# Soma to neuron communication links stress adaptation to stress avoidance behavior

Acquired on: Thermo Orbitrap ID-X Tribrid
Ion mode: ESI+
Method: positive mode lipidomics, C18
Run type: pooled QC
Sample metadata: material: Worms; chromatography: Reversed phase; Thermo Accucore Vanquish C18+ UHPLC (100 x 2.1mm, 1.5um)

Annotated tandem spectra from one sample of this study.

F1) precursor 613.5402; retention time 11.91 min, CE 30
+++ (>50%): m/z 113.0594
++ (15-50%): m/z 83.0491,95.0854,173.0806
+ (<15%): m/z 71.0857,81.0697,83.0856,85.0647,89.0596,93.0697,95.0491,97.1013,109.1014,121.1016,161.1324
Likely formula C37H72O6 ([M+H]+, ion C37H73O6+). (p = 0.92).
Peak assignments: 173.0806: C8H13O4+ | 161.1324: C12H17+ | 121.1016: C9H13+ | 113.0594: C6H9O2+ | 109.1014: C8H13+ | 97.1013: C7H13+ | 95.0854: C7H11+ | 95.0491: C6H7O+ | 93.0697: C7H9+ | 85.0647: C5H9O+ | 83.0856: C6H11+ | 83.0491: C5H7O+ | 81.0697: C6H9+ | 71.0857: C5H11+
Chance of each structure for C37H72O6 [M+H]+: CC(CCCCCCCCCCCCCCCCCCCCCCCCCCCCC(=O)O)OC1OC(C)C(O)CC1O (47%) | something else (53%)

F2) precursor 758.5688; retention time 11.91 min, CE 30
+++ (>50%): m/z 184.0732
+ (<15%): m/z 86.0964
[M+H]+ of PC 34:2, C42H80NO8P (rule-based lipid annotation).
Peak assignments: 184.0732: C5H15NO4P+

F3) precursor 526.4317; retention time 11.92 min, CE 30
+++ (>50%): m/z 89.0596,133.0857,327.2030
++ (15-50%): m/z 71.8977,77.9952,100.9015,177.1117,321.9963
Likely formula C27H56O8 ([M+NH4]+, ion C27H60NO8+). Class: Organooxygen compounds. (p = 0.95).
Chance of each structure for C27H56O8 [M+NH4]+: CCCCCCCCCCCCCOCCOCCOCCOCCOCCOCCOCCO (19%) | CCCCCCCCCCCC(C)OCCOCCOCCOCCOCCOCCOCCO (in silico) (10%) | something else (71%)

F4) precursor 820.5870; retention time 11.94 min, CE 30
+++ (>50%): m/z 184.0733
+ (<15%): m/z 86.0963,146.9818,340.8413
Likely formula C47H82NO8P ([M+H]+, ion C47H83NO8P+). Class: Glycerophospholipids. (p = 0.95).
Peak assignments: 184.0733: C5H15NO4P+ | 86.0963: C5H12N+

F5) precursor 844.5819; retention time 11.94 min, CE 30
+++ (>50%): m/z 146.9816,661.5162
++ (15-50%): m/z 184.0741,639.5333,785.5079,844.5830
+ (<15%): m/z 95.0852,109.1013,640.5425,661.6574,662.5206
Likely formula C47H84NO8P ([M+Na]+, ion C47H84NNaO8P+). Class: Glycerophospholipids. (p = 0.98).
Peak assignments: 844.5830: C47H84NNaO8P+ precursor | 785.5079: C44H75NaO8P+ | 639.5333: C42H71O4+ | 146.9816: C2H5NaO4P+ | 109.1013: C8H13+
